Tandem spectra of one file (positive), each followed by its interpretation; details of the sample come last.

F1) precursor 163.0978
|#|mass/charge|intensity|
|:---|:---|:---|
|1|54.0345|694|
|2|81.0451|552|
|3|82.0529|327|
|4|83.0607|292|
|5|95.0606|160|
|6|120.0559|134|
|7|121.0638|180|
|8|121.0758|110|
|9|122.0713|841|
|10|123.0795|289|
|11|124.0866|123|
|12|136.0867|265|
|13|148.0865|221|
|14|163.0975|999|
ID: The ion is C8H11N4+. RT = 5.2 min.
Annotated peaks: 163.0975 precursor; 136.0867 C7H10N3+ (loss of HCN); 124.0866 C6H10N3+ (loss of C2HN); 123.0795 C6H9N3+•; 122.0713 C6H8N3+ (loss of C2H3N); 121.0758 C7H9N2+ (loss of CH2N2); 121.0638 C6H7N3+•; 120.0559 C6H6N3+ (loss of C2H5N); 95.0606 C5H7N2+ (loss of C3H4N2); 83.0607 C4H7N2+ (loss of C4H4N2); 81.0451 C4H5N2+ (loss of C4H6N2); 54.0345 C3H4N+ (loss of C5H7N3)

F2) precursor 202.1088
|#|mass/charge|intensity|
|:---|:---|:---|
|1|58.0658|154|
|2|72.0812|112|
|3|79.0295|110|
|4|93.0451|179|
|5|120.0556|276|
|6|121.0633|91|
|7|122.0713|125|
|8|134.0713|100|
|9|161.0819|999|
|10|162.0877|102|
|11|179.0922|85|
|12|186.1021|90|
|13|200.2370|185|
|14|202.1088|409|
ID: The ion is C10H12N5+. RT = 5.2 min.
Annotated peaks: 202.1088 precursor; 161.0819 C8H9N4+ (loss of C2H3N); 134.0713 C7H8N3+ (loss of C3H4N2); 122.0713 C6H8N3+ (loss of C4H4N2); 120.0556 C6H6N3+ (loss of C4H6N2); 93.0451 C5H5N2+ (loss of C5H7N3); 79.0295 C4H3N2+ (loss of C6H9N3); 58.0658 C3H8N+ (loss of C7H4N4)

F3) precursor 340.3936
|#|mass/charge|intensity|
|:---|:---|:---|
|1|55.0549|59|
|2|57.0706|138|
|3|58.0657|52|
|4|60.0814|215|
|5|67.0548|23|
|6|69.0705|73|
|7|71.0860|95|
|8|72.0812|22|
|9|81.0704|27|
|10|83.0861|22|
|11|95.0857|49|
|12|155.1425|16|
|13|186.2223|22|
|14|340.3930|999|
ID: The ion is C23H50N+. RT = 5.2 min.
Annotated peaks: 340.3930 precursor; 186.2223 C12H28N+ (loss of C11H22); 83.0861 C6H11+; 72.0812 C4H10N+; 71.0860 C5H11+; 69.0705 C5H9+; 60.0814 C3H10N+; 58.0657 C3H8N+; 57.0706 C4H9+; 55.0549 C4H7+

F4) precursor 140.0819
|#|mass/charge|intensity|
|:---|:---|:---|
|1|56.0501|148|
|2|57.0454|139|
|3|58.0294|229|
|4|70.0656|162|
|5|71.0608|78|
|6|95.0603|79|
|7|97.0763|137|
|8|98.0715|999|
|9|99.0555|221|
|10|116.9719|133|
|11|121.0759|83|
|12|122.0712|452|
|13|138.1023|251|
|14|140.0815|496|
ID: Ion C6H10N3O+, likely [M+H]+ of C6H9N3O; structure open. RT = 5.2 min.
Annotated peaks: 140.0815 precursor; 122.0712 C6H8N3+ (loss of H2O); 99.0555 C4H7N2O+ (loss of C2H3N); 98.0715 C4H8N3+ (loss of C2H2O); 97.0763 C5H9N2+ (loss of HNCO); 95.0603 C5H7N2+ (loss of CH3NO); 71.0608 C3H7N2+ (loss of C3H3NO); 70.0656 C4H8N+ (loss of C2H2N2O); 58.0294 C2H4NO+ (loss of C4H6N2); 57.0454 C2H5N2+ (loss of C4H5NO); 56.0501 C3H6N+ (loss of C3H4N2O)

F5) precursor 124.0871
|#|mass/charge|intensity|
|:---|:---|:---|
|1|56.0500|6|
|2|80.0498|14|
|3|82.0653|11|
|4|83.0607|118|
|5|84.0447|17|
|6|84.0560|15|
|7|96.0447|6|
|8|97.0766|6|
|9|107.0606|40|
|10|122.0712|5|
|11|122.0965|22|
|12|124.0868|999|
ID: The ion is C6H10N3+. RT = 5.2 min.
Annotated peaks: 124.0868 precursor; 107.0606 C6H7N2+ (loss of NH3); 97.0766 C5H9N2+ (loss of HCN); 84.0560 C3H6N3+ (loss of C3H4); 83.0607 C4H7N2+ (loss of C2H3N); 82.0653 C5H8N+ (loss of CH2N2); 80.0498 C5H6N+ (loss of CH4N2); 56.0500 C3H6N+ (loss of C3H4N2)

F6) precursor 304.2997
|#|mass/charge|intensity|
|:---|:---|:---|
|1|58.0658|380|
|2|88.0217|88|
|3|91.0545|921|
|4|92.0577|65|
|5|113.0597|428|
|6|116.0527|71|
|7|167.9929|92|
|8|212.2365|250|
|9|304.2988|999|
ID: Benzododecinium, CCCCCCCCCCCC[N+](C)(C)Cc1ccccc1 or a close isomer (C21H38N, [M]+). RT = 5.3 min.
Chance of each structure for C21H38N [M]+: Benzododecinium, CCCCCCCCCCCC[N+](C)(C)Cc1ccccc1 (95%); something else (5%)
Annotated peaks: 304.2988 precursor; 91.0545 C7H7+; 58.0658 C3H8N+

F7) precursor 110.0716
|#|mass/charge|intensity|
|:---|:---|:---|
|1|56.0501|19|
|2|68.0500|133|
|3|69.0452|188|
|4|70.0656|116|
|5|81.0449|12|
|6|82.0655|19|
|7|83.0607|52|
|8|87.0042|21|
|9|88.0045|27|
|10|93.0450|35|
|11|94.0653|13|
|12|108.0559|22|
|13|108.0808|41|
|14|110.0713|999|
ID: The ion is C5H8N3+. RT = 5.3 min.
Annotated peaks: 110.0713 precursor; 93.0450 C5H5N2+ (loss of NH3); 83.0607 C4H7N2+ (loss of HCN); 81.0449 C4H5N2+ (loss of CH3N); 70.0656 C4H8N+ (loss of CN2); 69.0452 C3H5N2+ (loss of C2H3N); 68.0500 C4H6N+ (loss of CH2N2); 56.0501 C3H6N+ (loss of C2H2N2)

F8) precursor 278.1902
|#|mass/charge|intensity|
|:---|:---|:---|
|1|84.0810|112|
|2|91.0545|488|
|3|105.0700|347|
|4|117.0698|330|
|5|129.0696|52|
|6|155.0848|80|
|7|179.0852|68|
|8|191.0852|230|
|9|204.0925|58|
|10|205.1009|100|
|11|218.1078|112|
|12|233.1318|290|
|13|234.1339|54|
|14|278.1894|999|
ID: The ion is C20H24N+. Likely class: Dibenzocycloheptenes. RT = 5.3 min.
Annotated peaks: 278.1894 precursor; 233.1318 C18H17+ (loss of C2H7N); 205.1009 C16H13+ (loss of C4H11N); 191.0852 C15H11+ (loss of C5H13N); 179.0852 C14H11+ (loss of C6H13N); 155.0848 C12H11+ (loss of C8H13N); 129.0696 C10H9+ (loss of C10H15N); 117.0698 C9H9+ (loss of C11H15N); 105.0700 C8H9+ (loss of C12H15N); 91.0545 C7H7+ (loss of C13H17N); 84.0810 C5H10N+ (loss of C15H14)

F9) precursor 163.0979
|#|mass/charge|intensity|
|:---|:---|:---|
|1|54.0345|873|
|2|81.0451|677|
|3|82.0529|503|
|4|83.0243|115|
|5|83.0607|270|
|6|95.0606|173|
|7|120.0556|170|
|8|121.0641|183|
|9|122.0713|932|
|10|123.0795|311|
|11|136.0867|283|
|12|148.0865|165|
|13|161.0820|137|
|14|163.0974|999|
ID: The ion is C8H11N4+. RT = 5.3 min.
Annotated peaks: 163.0974 precursor; 136.0867 C7H10N3+ (loss of HCN); 123.0795 C6H9N3+•; 122.0713 C6H8N3+ (loss of C2H3N); 121.0641 C6H7N3+•; 120.0556 C6H6N3+ (loss of C2H5N); 95.0606 C5H7N2+ (loss of C3H4N2); 83.0607 C4H7N2+ (loss of C4H4N2); 81.0451 C4H5N2+ (loss of C4H6N2); 54.0345 C3H4N+ (loss of C5H7N3)

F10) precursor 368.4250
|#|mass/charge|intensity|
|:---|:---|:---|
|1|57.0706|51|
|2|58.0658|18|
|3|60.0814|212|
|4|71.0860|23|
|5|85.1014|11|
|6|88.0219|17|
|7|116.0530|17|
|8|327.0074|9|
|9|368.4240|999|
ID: The ion is C25H54N+. RT = 5.4 min.
Annotated peaks: 368.4240 precursor; 85.1014 C6H13+; 71.0860 C5H11+; 60.0814 C3H10N+; 58.0658 C3H8N+; 57.0706 C4H9+

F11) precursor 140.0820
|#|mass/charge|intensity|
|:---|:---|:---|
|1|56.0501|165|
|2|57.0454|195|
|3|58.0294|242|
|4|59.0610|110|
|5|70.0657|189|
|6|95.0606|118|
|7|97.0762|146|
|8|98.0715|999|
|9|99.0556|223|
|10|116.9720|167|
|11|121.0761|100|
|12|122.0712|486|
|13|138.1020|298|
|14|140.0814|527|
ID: Ion C6H10N3O+, likely [M+H]+ of C6H9N3O; structure open. RT = 5.4 min.
Annotated peaks: 140.0814 precursor; 122.0712 C6H8N3+ (loss of H2O); 99.0556 C4H7N2O+ (loss of C2H3N); 98.0715 C4H8N3+ (loss of C2H2O); 97.0762 C5H9N2+ (loss of HNCO); 95.0606 C5H7N2+ (loss of CH3NO); 70.0657 C4H8N+ (loss of C2H2N2O); 59.0610 C2H7N2+ (loss of C4H3NO); 58.0294 C2H4NO+ (loss of C4H6N2); 57.0454 C2H5N2+ (loss of C4H5NO); 56.0501 C3H6N+ (loss of C3H4N2O)

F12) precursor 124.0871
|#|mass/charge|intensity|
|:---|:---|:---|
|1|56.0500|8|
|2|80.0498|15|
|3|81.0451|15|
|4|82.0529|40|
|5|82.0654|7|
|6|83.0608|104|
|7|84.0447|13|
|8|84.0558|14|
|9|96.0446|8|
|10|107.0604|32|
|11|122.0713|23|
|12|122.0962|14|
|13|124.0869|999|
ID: The ion is C6H10N3+. Likely class: Diazines. RT = 5.4 min.
Annotated peaks: 124.0869 precursor; 107.0604 C6H7N2+ (loss of NH3); 84.0558 C3H6N3+ (loss of C3H4); 83.0608 C4H7N2+ (loss of C2H3N); 82.0654 C5H8N+ (loss of CH2N2); 81.0451 C4H5N2+ (loss of C2H5N); 80.0498 C5H6N+ (loss of CH4N2); 56.0500 C3H6N+ (loss of C3H4N2)

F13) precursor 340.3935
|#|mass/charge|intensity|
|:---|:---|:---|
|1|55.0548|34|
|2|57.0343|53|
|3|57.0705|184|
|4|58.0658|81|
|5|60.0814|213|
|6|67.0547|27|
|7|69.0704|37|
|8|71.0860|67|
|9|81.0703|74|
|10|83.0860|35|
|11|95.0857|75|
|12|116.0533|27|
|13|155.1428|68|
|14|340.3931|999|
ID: The ion is C23H50N+. RT = 5.4 min.
Chance of each structure for C23H50N [M]+: Eicosyltrimethylammonium, CCCCCCCCCCCCCCCCCCCC[N+](C)(C)C (30%); CC(C)CCCC(C)CCCC(C)CCCC(C)CC[N+](C)(C)C (4%); something else (66%)
Annotated peaks: 340.3931 precursor; 83.0860 C6H11+; 71.0860 C5H11+; 69.0704 C5H9+; 60.0814 C3H10N+; 58.0658 C3H8N+; 57.0705 C4H9+; 55.0548 C4H7+

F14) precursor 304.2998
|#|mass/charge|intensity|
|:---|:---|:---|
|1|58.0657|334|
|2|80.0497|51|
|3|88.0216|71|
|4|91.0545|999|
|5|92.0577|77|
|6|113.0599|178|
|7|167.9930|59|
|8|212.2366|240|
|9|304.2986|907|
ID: Benzododecinium, CCCCCCCCCCCC[N+](C)(C)Cc1ccccc1 or a close isomer (C21H38N, [M]+). Likely class: Benzene and substituted derivatives. RT = 5.4 min.
Chance of each structure for C21H38N [M]+: Benzododecinium, CCCCCCCCCCCC[N+](C)(C)Cc1ccccc1 (96%); something else (4%)
Annotated peaks: 304.2986 precursor; 212.2366 C14H30N+ (loss of C7H8); 91.0545 C7H7+; 80.0497 C5H6N+; 58.0657 C3H8N+

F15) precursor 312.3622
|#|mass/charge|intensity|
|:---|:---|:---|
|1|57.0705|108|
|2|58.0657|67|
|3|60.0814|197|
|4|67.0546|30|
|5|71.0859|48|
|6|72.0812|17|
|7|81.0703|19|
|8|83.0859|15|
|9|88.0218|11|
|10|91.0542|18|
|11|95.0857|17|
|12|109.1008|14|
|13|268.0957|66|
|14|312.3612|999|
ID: The ion is C21H46N+. RT = 5.5 min.
Chance of each structure for C21H46N [M]+: trimethyl(octadecyl)azanium, CCCCCCCCCCCCCCCCCC[N+](C)(C)C (33%); something else (67%)
Annotated peaks: 312.3612 precursor; 83.0859 C6H11+; 72.0812 C4H10N+; 71.0859 C5H11+; 60.0814 C3H10N+; 58.0657 C3H8N+; 57.0705 C4H9+

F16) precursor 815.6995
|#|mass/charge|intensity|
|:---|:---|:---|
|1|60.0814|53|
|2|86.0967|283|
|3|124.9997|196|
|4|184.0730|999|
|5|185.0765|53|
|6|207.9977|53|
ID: [M+H]+ of SM 42:1;O2, C47H95N2O6P (rule-based lipid annotation). RT = 5.5 min.
Annotated peaks: 184.0730 C5H15NO4P+; 124.9997 C2H6O4P+; 86.0967 C5H12N+; 60.0814 C3H10N+

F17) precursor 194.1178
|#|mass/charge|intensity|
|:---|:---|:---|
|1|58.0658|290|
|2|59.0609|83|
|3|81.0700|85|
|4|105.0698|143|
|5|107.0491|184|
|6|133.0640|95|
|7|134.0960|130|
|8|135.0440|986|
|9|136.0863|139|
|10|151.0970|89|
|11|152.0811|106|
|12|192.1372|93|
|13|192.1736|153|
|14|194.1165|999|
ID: The ion is C11H16NO2+. RT = 5.5 min.
Annotated peaks: 194.1165 precursor; 135.0440 C8H7O2+ (loss of C3H9N); 134.0960 C9H12N+ (loss of C2H4O2); 133.0640 C9H9O+ (loss of C2H7NO); 107.0491 C7H7O+ (loss of C4H9NO); 105.0698 C8H9+ (loss of C3H7NO2); 81.0700 C6H9+ (loss of C5H7NO2); 58.0658 C3H8N+ (loss of C8H8O2)

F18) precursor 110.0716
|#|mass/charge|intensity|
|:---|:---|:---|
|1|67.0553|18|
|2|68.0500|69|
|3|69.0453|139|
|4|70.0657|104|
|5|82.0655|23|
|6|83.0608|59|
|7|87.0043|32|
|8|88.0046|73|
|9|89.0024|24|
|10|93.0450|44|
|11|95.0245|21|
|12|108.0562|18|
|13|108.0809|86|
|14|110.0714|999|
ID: The ion is C5H8N3+. RT = 5.5 min.
Annotated peaks: 110.0714 precursor; 93.0450 C5H5N2+ (loss of NH3); 83.0608 C4H7N2+ (loss of HCN); 70.0657 C4H8N+ (loss of CN2); 69.0453 C3H5N2+ (loss of C2H3N); 68.0500 C4H6N+ (loss of CH2N2)

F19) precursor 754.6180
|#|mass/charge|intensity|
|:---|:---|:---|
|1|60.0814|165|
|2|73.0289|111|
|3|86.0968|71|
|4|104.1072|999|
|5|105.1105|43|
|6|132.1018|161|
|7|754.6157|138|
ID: Tentative composition C44H84NO8+. RT = 5.5 min.
Annotated peaks: 754.6157 precursor; 132.1018 C6H14NO2+; 104.1072 C5H14NO+; 86.0968 C5H12N+; 73.0289 C3H5O2+; 60.0814 C3H10N+

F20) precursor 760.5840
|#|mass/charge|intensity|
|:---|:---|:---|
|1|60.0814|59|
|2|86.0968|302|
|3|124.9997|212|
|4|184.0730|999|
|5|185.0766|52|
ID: Level 3: PC 34:1 | C42H82NO8P | [M+H]+. Only the total of carbons and double bonds is known. RT = 5.5 min.
Annotated peaks: 184.0730 C5H15NO4P+; 124.9997 C2H6O4P+; 86.0968 C5H12N+; 60.0814 C3H10N+

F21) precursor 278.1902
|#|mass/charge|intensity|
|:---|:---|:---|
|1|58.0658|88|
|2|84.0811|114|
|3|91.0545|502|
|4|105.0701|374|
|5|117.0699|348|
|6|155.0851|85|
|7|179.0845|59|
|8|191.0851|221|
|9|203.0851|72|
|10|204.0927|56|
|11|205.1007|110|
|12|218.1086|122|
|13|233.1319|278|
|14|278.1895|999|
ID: The ion is C20H24N+. RT = 5.5 min.
Annotated peaks: 278.1895 precursor; 233.1319 C18H17+ (loss of C2H7N); 218.1086 C17H14+•; 205.1007 C16H13+ (loss of C4H11N); 204.0927 C16H12+•; 191.0851 C15H11+ (loss of C5H13N); 155.0851 C12H11+ (loss of C8H13N); 117.0699 C9H9+ (loss of C11H15N); 105.0701 C8H9+ (loss of C12H15N); 91.0545 C7H7+ (loss of C13H17N); 84.0811 C5H10N+ (loss of C15H14); 58.0658 C3H8N+

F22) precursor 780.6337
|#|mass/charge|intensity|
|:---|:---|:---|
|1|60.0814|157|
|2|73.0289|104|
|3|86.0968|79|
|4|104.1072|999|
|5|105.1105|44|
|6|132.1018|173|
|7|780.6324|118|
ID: Ion C46H86NO8+, likely [M]+ of C46H86NO8; structure open. Likely class: Glycerolipids. RT = 5.5 min.
Annotated peaks: 780.6324 precursor; 132.1018 C6H14NO2+; 104.1072 C5H14NO+; 86.0968 C5H12N+; 73.0289 C3H5O2+; 60.0814 C3H10N+

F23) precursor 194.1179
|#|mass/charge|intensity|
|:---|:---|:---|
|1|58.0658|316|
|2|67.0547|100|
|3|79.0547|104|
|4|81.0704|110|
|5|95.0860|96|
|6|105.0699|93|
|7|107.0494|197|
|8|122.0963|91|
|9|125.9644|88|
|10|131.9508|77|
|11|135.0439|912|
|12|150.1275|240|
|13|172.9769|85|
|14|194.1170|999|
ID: The ion is C11H16NO2+. RT = 5.7 min.
Annotated peaks: 194.1170 precursor; 150.1275 C10H16N+ (loss of CO2); 135.0439 C8H7O2+ (loss of C3H9N); 122.0963 C8H12N+ (loss of C3H4O2); 107.0494 C7H7O+ (loss of C4H9NO); 105.0699 C8H9+ (loss of C3H7NO2); 95.0860 C7H11+ (loss of C4H5NO2); 81.0704 C6H9+ (loss of C5H7NO2); 79.0547 C6H7+ (loss of C5H9NO2); 67.0547 C5H7+ (loss of C6H9NO2); 58.0658 C3H8N+ (loss of C8H8O2)

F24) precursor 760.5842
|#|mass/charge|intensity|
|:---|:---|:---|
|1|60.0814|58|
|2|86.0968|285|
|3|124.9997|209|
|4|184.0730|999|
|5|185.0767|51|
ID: Level 3: PC 34:1 | C42H82NO8P | [M+H]+. RT = 5.7 min.
Annotated peaks: 184.0730 C5H15NO4P+; 124.9997 C2H6O4P+; 86.0968 C5H12N+; 60.0814 C3H10N+

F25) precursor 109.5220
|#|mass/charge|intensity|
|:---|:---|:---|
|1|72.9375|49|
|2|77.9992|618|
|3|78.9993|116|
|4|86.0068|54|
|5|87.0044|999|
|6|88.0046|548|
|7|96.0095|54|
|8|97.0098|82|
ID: Unknown. RT = 5.9 min

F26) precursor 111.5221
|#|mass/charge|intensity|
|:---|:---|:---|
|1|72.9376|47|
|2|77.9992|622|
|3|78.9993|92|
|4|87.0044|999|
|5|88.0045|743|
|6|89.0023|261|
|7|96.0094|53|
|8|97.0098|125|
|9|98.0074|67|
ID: Unassigned. RT = 6.0 min

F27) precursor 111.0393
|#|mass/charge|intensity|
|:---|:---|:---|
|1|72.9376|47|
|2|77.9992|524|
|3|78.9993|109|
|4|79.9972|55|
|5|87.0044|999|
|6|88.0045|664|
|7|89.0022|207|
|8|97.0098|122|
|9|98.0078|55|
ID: Not annotated. RT = 6.0 min

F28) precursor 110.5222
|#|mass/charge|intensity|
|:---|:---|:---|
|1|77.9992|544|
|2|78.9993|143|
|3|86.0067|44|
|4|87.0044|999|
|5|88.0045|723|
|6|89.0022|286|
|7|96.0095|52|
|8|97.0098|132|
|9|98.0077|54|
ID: Unknown. RT = 6.3 min

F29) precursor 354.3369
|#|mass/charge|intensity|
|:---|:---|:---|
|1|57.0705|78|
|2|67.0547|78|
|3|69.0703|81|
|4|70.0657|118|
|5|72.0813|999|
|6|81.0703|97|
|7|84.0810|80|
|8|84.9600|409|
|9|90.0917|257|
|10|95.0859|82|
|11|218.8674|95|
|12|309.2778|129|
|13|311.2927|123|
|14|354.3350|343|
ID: Ion C22H44NO2+, likely [M+H]+ of C22H43NO2; structure open. RT = 6.3 min.
Annotated peaks: 354.3350 precursor; 95.0859 C7H11+; 90.0917 C4H12NO+; 84.0810 C5H10N+; 81.0703 C6H9+; 72.0813 C4H10N+; 70.0657 C4H8N+; 69.0703 C5H9+; 67.0547 C5H7+; 57.0705 C4H9+

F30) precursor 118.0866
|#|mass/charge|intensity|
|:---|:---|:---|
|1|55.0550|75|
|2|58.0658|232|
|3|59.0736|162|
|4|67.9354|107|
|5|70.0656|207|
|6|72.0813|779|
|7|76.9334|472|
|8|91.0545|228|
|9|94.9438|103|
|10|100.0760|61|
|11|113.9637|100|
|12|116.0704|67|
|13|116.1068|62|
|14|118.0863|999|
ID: The ion is C5H12NO2+. RT = 6.5 min.
Annotated peaks: 118.0863 precursor; 100.0760 C5H10NO+ (loss of H2O); 72.0813 C4H10N+ (loss of CH2O2); 70.0656 C4H8N+ (loss of CH4O2); 58.0658 C3H8N+ (loss of C2H4O2); 55.0550 C4H7+ (loss of CH5NO2)

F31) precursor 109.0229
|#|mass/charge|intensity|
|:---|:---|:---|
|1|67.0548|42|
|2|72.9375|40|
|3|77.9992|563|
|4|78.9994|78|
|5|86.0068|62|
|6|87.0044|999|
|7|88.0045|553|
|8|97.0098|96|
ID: Not annotated. RT = 6.5 min

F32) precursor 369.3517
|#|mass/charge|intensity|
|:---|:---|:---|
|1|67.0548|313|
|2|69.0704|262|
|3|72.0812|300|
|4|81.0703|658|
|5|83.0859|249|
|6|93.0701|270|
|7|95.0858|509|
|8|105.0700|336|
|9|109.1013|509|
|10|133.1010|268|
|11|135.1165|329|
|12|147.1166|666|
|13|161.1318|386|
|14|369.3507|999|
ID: The ion is C27H45+. RT = 6.5 min.
Chance of each structure: Cholestan-3-One, CC(C)CCCC(C)C1CCC2C3CCC4CC(=O)CCC4(C)C3CCC12C as [M+H-H2O]+ (18%); 5-beta-cholestan-3-beta,6-beta-diol, CC(C)CCCC(C)C1CCC2C3CC(O)C4CC(O)CCC4(C)C3CCC12C as [M+H-2H2O]+ (7%); 5beta-cholestane-3alpha,7alpha-diol, CC(C)CCCC(C)C1CCC2C3C(O)CC4CC(O)CCC4(C)C3CCC12C as [M+H-2H2O]+ (6%); 5alpha-Hydroxycholesterol, CC(C)CCCC(C)C1CCC2C3CCC4(O)CC(O)CCC4(C)C3CCC12C as [M+H-2H2O]+ (6%); CC(C)CCCC(C)C1CCC2C3CCC4CC(O)CC(O)C4(C)C3CCC12C as [M+H-2H2O]+ (5%); something else (58%)
Annotated peaks: 369.3507 precursor; 161.1318 C12H17+; 147.1166 C11H15+; 135.1165 C10H15+; 133.1010 C10H13+; 109.1013 C8H13+; 105.0700 C8H9+; 95.0858 C7H11+; 93.0701 C7H9+; 83.0859 C6H11+; 81.0703 C6H9+; 69.0704 C5H9+; 67.0548 C5H7+

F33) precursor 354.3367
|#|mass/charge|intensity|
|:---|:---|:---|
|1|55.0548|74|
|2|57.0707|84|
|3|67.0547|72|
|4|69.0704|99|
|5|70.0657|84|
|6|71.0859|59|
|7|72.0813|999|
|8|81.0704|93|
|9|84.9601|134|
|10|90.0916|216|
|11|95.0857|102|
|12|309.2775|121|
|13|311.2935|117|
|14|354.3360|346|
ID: Ion C22H44NO2+, likely [M+H]+ of C22H43NO2; structure open. RT = 6.6 min.
Annotated peaks: 354.3360 precursor; 311.2935 C20H39O2+ (loss of C2H5N); 95.0857 C7H11+; 90.0916 C4H12NO+; 81.0704 C6H9+; 72.0813 C4H10N+; 71.0859 C5H11+; 70.0657 C4H8N+; 69.0704 C5H9+; 67.0547 C5H7+; 57.0707 C4H9+; 55.0548 C4H7+

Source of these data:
Acquired on: Q Exactive Plus
Study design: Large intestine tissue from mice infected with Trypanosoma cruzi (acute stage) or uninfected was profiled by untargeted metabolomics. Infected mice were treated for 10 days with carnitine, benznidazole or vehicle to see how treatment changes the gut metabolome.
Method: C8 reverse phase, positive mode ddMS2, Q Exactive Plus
Run type: standard
Title: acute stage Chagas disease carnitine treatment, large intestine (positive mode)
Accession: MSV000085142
